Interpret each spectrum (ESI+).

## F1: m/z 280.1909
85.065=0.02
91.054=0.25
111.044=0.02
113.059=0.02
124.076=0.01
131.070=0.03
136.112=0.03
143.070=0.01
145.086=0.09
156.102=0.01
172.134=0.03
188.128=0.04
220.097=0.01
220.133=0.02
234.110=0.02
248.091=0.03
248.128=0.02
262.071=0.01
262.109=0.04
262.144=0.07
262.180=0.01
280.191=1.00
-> The ion is C16H26NO3+. Class: Benzene and substituted derivatives. Confidence 0.99. tR 3.7 min.
Peak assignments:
- 280.191 C16H26NO3+ precursor
- 262.180 C16H24NO2+ loss of H2O
- 220.133 C13H18NO2+ loss of C3H8O
- 188.128 C9H18NO3+ loss of C7H8
- 172.134 C9H18NO2+
- 156.102 C8H14NO2+
- 145.086 C7H13O3+
- 143.070 C7H11O3+
- 136.112 C9H14N+
- 131.070 C6H11O3+
- 124.076 C7H10NO+
- 113.059 C6H9O2+
- 111.044 C6H7O2+
- 91.054 C7H7+
- 85.065 C5H9O+

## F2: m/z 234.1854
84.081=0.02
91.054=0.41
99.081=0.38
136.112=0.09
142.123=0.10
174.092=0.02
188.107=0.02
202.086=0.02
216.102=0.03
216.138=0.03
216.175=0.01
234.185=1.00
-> The ion is C15H24NO+. Class: Benzene and substituted derivatives. Confidence 1.00. tR 3.7 min.
Peak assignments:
- 234.185 C15H24NO+ precursor
- 142.123 C8H16NO+ loss of C7H8
- 136.112 C9H14N+ loss of C6H10O
- 99.081 C6H11O+
- 91.054 C7H7+
- 84.081 C5H10N+

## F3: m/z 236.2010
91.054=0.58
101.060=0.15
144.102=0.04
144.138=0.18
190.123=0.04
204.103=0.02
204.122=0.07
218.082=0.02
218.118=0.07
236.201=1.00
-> The ion is C15H26NO+. Class: Benzene and substituted derivatives. Confidence 0.99. tR 3.7 min.
Candidates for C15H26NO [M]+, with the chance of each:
- C[N+](C)(CCCCCCO)Cc1ccccc1 (in silico) 13%
- none of these 87%
Peak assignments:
- 236.201 C15H26NO+ precursor
- 144.138 C8H18NO+ loss of C7H8
- 91.054 C7H7+

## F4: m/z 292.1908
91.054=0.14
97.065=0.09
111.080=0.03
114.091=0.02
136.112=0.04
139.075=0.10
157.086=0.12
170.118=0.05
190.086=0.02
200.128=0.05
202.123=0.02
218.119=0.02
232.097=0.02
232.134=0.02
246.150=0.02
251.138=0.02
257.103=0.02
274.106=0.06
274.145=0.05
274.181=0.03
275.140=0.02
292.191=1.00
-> The ion is C17H26NO3+. Confidence 0.93. tR 3.8 min.
Peak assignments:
- 292.191 C17H26NO3+ precursor
- 274.181 C17H24NO2+ loss of H2O
- 246.150 C15H20NO2+ loss of C2H6O
- 232.134 C14H18NO2+ loss of C3H8O
- 202.123 C13H16NO+ loss of C4H10O2
- 200.128 C10H18NO3+ loss of C7H8
- 190.086 C11H12NO2+
- 170.118 C9H16NO2+
- 157.086 C8H13O3+
- 139.075 C8H11O2+
- 136.112 C9H14N+
- 114.091 C6H12NO+
- 111.080 C7H11O+
- 97.065 C6H9O+
- 91.054 C7H7+

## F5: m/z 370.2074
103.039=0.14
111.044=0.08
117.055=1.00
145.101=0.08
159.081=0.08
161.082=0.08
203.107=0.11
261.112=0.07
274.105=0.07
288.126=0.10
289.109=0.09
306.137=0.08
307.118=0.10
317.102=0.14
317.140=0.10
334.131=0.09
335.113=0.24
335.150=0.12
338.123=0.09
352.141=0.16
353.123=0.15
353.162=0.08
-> Ion C15H32NO9+, likely [M+NH4]+ of C15H28O9; structure open. Class: Carboxylic acids and derivatives. Confidence 0.92. tR 3.8 min.
Candidates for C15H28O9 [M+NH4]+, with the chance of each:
- COC(=O)CCOCCOCCOCCOCCOCC(=O)OC 21%
- COC(=O)CCOCCOCCOCCOCCOCCC(=O)O 8%
- none of these 71%
Peak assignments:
- 203.107 C13H15O2+
- 161.082 C7H13O4+
- 159.081 C11H11O+
- 145.101 C11H13+
- 117.055 C5H9O3+
- 111.044 C6H7O2+
- 103.039 C4H7O3+

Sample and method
Source given for the study: environmental samples
Instrument: Q Exactive
Study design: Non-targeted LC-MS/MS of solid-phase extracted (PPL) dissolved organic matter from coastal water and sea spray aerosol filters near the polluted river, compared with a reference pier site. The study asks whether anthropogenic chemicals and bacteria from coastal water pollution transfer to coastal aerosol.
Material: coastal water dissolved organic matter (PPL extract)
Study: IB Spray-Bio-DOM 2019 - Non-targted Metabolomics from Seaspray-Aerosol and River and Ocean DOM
